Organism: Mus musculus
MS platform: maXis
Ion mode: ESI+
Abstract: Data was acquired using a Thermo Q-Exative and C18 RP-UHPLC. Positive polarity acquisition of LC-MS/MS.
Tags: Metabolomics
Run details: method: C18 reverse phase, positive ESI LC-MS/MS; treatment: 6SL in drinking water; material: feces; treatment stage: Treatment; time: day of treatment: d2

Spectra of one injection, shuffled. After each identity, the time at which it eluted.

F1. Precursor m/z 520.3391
86.0951 5 <C5H12N+>; 104.1066 33 <C5H14NO+>; 184.0733 100 <C5H15NO4P+>; 185.0777 12; 186.0762 4; 258.1070 3; 337.2739 4; 502.3229 5; 517.3599 3; 520.3383 12 <C26H51NO7P+ precursor>
Which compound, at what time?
LPC 18:2, C26H50NO7P, [M+H]+; lysophosphatidylcholine by its class-specific fragments. Retention time: 6.4 min.

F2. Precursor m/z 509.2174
184.0730 7; 411.2504 100 <C24H36NaO4+>; 412.2528 33; 413.2585 5; 429.2601 33 <C24H38NaO5+>; 430.2629 9
Annotation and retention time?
C24H38NaO8S+; most likely C24H38O8S as [M+Na]+. No structure assigned. Class: Steroids and steroid derivatives. Retention time: 4.5 min.
Candidates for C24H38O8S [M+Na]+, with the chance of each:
- 0.13 CC(CCC(=O)O)C1CCC2C3C(O)CC4CC(OS(=O)(=O)O)CCC4(C)C3CC(=O)C12C (in silico)
- 0.13 CC(CCC(=O)O)C1CCC2C3C(OS(=O)(=O)O)CC4CC(=O)CCC4(C)C3CC(O)C12C
- 0.03 CC(CCC(=O)O)C1CCC2C3C(=O)CC4CC(O)CCC4(C)C3CC(OS(=O)(=O)O)C12C (in silico)
- 0.71 other

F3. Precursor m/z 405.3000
107.0848 70 <C8H11+>; 119.0849 53 <C9H11+>; 131.0866 53; 147.1171 95 <C11H15+>; 157.1034 57; 159.1161 83 <C12H15+>; 161.1299 54; 199.1518 51; 355.2649 55 <C24H35O2+>; 369.2794 100 <C25H37O2+>
Identity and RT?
Ion formula C25H41O4+; adduct and structure open. Class: Steroids and steroid derivatives. Retention time: 5.9 min.

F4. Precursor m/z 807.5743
357.2790 8 <C24H37O2+>; 358.2814 3; 413.2672 55; 414.2699 16; 415.2829 100; 416.2857 24; 417.2875 4; 433.2927 9; 434.2968 4
Which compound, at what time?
Ion formula C48H80NaO8+; adduct and structure open. Class: Steroids and steroid derivatives. Retention time: 6.1 min.

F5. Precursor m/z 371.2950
119.0847 76 <C9H11+>; 121.1027 72; 133.1008 76 <C10H13+>; 135.1177 97 <C10H15+>; 147.1156 84 <C11H15+>; 149.1319 68 <C11H17+>; 159.1161 63 <C12H15+>; 161.1316 64 <C12H17+>; 187.1465 82 <C14H19+>; 371.2935 100 <C25H39O2+ precursor>
What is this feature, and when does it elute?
Ion formula C25H39O2+; adduct and structure open. Class: Steroids and steroid derivatives. Retention time: 7.0 min.

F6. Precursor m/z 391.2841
105.0693 32 <C8H9+>; 119.0860 30 <C9H11+>; 133.1008 67 <C10H13+>; 135.1153 31 <C10H15+>; 145.1008 38 <C11H13+>; 147.1161 29 <C11H15+>; 159.1169 91 <C12H15+>; 161.1322 66 <C12H17+>; 199.1472 43 <C15H19+>; 355.2609 100 <C24H35O2+>
What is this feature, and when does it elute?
C24H39O4+; most likely C24H38O4 as [M+H]+. No structure assigned. Class: Steroids and steroid derivatives. Retention time: 5.6 min.
Candidates, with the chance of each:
- 0.16 CC(CCC(=O)O)C1CCC2C3CC(=O)C4CC(O)CCC4(C)C3CCC12C as [M+H]+
- 0.06 3beta,7beta-Dihydroxychol-5-en-24-oic Acid, CC(CCC(=O)O)C1CCC2C3C(O)C=C4CC(O)CCC4(C)C3CCC12C as [M+H]+
- 0.04 Muricholic acid, CC(CCC(=O)O)C1CCC2C3C(O)C(O)C4CC(O)CCC4(C)C3CCC12C as [M+H-H2O]+
- 0.04 12alpha-hydroxy-3-oxo-5beta-cholan-24-oate, CC(CCC(=O)O)C1CCC2C3CCC4CC(=O)CCC4(C)C3CC(O)C12C as [M+H]+
- 0.70 other

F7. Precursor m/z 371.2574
119.0856 55 <C9H11+>; 133.1000 81 <C10H13+>; 147.1161 60 <C11H15+>; 159.1166 58 <C12H15+>; 171.1167 51 <C13H15+>; 211.1476 47 <C16H19+>; 225.1639 72 <C17H21+>; 229.1584 100 <C16H21O+>; 261.1841 84 <C17H25O2+>; 335.2348 52 <C24H31O+>
What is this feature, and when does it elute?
Ion formula C24H35O3+; adduct and structure open. Class: Steroids and steroid derivatives. Retention time: 4.4 min.

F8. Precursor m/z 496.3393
86.0960 3; 104.1071 29 <C5H14NO+>; 105.1107 5; 124.9991 10 <C2H6O4P+>; 184.0738 100 <C5H15NO4P+>; 185.0749 5; 313.2716 4 <C19H37O3+>; 479.3221 3; 496.3378 14 <C24H51NO7P+ precursor>
What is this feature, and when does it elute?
Level 3: LPC 16:0 | C24H50NO7P | [M+H]+. Branching and the place of the chain on the backbone are not determined. Retention time: 6.5 min.

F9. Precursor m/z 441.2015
117.0323 4 <C8H5O+>; 145.0281 39 <C9H5O2+>; 146.0335 5; 149.0599 6 <C9H9O2+>; 177.0550 100 <C10H9O3+>; 178.0589 9; 248.1279 4 <C14H18NO3+>; 265.1539 10 <C14H21N2O3+>
Annotation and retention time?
C24H28N2O6, [M+H]+: Diferuloyl putrescine or an isomer (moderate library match). c1c(C=CC(=O)NCCCCNC(=O)C=Cc2ccc(O)c(OC)c2)ccc(O)c1OC. Belongs to Benzenoids / Phenols. Retention time: 4.0 min.

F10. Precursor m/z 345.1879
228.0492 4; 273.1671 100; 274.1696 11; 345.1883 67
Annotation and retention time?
C15H30NaO7+; most likely C15H30O7 as [M+Na]+. No structure assigned. Retention time: 3.8 min.
Candidates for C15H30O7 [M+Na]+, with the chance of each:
- 0.22 CC(O)COC(C)COC(C)COC(C)COCCC(=O)O
- 0.12 CC(O)COC(C)COC(C)COC(C)COC(C)C(=O)O (in silico)
- 0.07 CCCCOCCOCCOCCOCCOCCC(=O)O
- 0.59 other

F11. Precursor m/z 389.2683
133.1013 38 <C10H13+>; 145.1009 37 <C11H13+>; 147.1166 81 <C11H15+>; 157.1009 41 <C12H13+>; 173.1326 49 <C13H17+>; 175.1122 34 <C12H15O+>; 187.1482 42 <C14H19+>; 353.2468 96 <C24H33O2+>; 371.2567 41 <C24H35O3+>; 389.2677 100 <C24H37O4+ precursor>
What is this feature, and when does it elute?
Ion formula C24H37O4+; adduct and structure open. Class: Steroids and steroid derivatives. Retention time: 5.2 min.

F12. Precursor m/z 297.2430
81.0701 39 <C6H9+>; 93.0705 37 <C7H9+>; 95.0846 100 <C7H11+>; 105.0691 34 <C8H9+>; 107.0851 39 <C8H11+>; 109.1003 67 <C8H13+>; 121.1013 30 <C9H13+>; 131.0842 37 <C10H11+>; 135.1182 32; 149.1321 35 <C11H17+>
Identity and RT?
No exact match. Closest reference: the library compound, C=CCCCCCCCCCC=CC(O)CC(O)CO ([M+H-H2O]+ 267.2319), shifted by +30.0106 (+CH2O). Ion formula C18H33O3+. Treat the relationship as a lead only. Retention time: 5.6 min.

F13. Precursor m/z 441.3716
95.0845 76 <C7H11+>; 107.0869 45; 119.0838 33; 133.1025 36; 135.1153 44 <C10H15+>; 159.1172 47 <C12H15+>; 161.1322 100 <C12H17+>; 175.1476 38 <C13H19+>; 201.1615 48; 423.3616 37 <C30H47O+>
What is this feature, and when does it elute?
Ion formula C30H49O2+; adduct and structure open. Class: Prenol lipids. Retention time: 7.3 min.

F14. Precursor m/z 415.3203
119.0852 25 <C9H11+>; 135.1155 23 <C10H15+>; 145.1013 22 <C11H13+>; 159.1173 33 <C12H15+>; 213.1644 36 <C16H21+>; 227.1780 22 <C17H23+>; 241.1953 30 <C18H25+>; 255.2096 22 <C19H27+>; 397.3094 100 <C27H41O2+>; 398.3125 25
Which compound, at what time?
Putatively trihydroxycholestanoic acid (C27H46O5, [M+H-2H2O]+): CC(CCCC(C)C1CCC2C3C(O)CC4CC(O)CCC4(C)C3CC(O)C12C)C(=O)O. Class: Lipids and lipid-like molecules / Steroids and steroid derivatives. Retention time: 5.3 min.

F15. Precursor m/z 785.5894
147.1162 4; 189.1641 5 <C14H21+>; 195.1404 5; 339.2674 7 <C24H35O+>; 340.2725 4; 355.2617 11 <C24H35O2+>; 357.2790 100 <C24H37O2+>; 358.2820 25; 373.2711 9 <C24H37O3+>; 374.2797 4
Identity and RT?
Ion formula C48H81O8+; adduct and structure open. Class: Steroids and steroid derivatives. Retention time: 6.1 min.
Candidates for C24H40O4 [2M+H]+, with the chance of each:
- 0.30 Deoxycholic acid, CC(CCC(=O)O)C1CCC2C3CCC4CC(O)CCC4(C)C3CC(O)C12C
- 0.13 ChenoDeoxyCholic acid, CC(CCC(=O)O)C1CCC2C3C(O)CC4CC(O)CCC4(C)C3CCC12C
- 0.05 Hyodeoxycholic acid, CC(CCC(=O)O)C1CCC2C3CC(O)C4CC(O)CCC4(C)C3CCC12C
- 0.04 CC(CCC(=O)O)C1CCC2C3CCC4CC(O)CCC4(C)C3C(O)CC12C
- 0.03 1beta,3alpha-Dihydroxy-5beta-cholan-24-oic Acid, CC(CCC(=O)O)C1CCC2C3CCC4CC(O)CC(O)C4(C)C3CCC12C
- 0.45 other

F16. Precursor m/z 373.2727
107.0848 70 <C8H11+>; 133.1016 59 <C10H13+>; 145.1010 53 <C11H13+>; 157.1020 57 <C12H13+>; 159.1174 66 <C12H15+>; 161.1317 61 <C12H17+>; 173.1329 61 <C13H17+>; 211.1490 68 <C16H19+>; 247.1706 100 <C16H23O2+>; 355.2626 95 <C24H35O2+>
What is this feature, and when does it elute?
Ion formula C24H37O3+; adduct and structure open. Class: Steroids and steroid derivatives. Retention time: 4.3 min.

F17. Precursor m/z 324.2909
79.0534 22 <C6H7+>; 81.0699 34 <C6H9+>; 93.0696 28 <C7H9+>; 95.0850 100 <C7H11+>; 105.0691 37 <C8H9+>; 109.1007 55 <C8H13+>; 119.0848 22 <C9H11+>; 121.1010 24 <C9H13+>; 133.1007 25 <C10H13+>; 306.2785 69 <C20H36NO+>
Annotation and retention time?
Ion formula C20H38NO2+; adduct and structure open. Retention time: 7.2 min.

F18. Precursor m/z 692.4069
117.0813 1 <C5H10FN2+>; 175.1181 1 <C6H15N4O2+>; 380.2190 1; 446.2439 1; 447.2539 1; 463.2472 1; 475.2616 1; 643.7185 1; 679.3995 1 <C40H50FN7O2+•>; 692.4069 100 <C41H51FN7O2+ precursor>
Which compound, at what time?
Formula only (level 4): C41H50FN7O2, [M+H]+. Retention time: 10.3 min.

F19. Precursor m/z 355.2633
105.0692 69 <C8H9+>; 107.0853 74 <C8H11+>; 109.1004 58 <C8H13+>; 119.0854 61 <C9H11+>; 133.0999 100 <C10H13+>; 159.1162 52 <C12H15+>; 211.1469 48 <C16H19+>; 213.1635 45 <C16H21+>; 261.1860 49 <C17H25O2+>; 355.2625 74 <C24H35O2+ precursor>
Annotation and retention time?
Ion formula C24H35O2+; adduct and structure open. Class: Steroids and steroid derivatives. Retention time: 5.3 min.

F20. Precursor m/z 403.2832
145.1015 75 <C11H13+>; 147.1163 71 <C11H15+>; 149.1321 48 <C11H17+>; 159.1165 45 <C12H15+>; 185.1307 66 <C14H17+>; 199.1481 78 <C15H19+>; 215.1755 41; 309.2560 100 <C23H33+>; 310.2579 42; 355.2610 45 <C24H35O2+>
Which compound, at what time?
Ion formula C25H39O4+; adduct and structure open. Class: Steroids and steroid derivatives. Retention time: 6.8 min.

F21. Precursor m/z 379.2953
147.0795 49 <C10H11O+>; 151.0746 28 <C9H11O2+>; 163.0756 40 <C10H11O2+>; 175.0753 40 <C11H11O2+>; 175.1114 30 <C12H15O+>; 203.1067 24 <C13H15O2+>; 245.1903 45 <C17H25O+>; 273.1843 38; 344.2578 100 <C22H34NO2+>; 361.2842 85 <C22H37N2O2+>
Which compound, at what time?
Ion formula probably C22H39N2O3+. Retention time: 4.9 min.
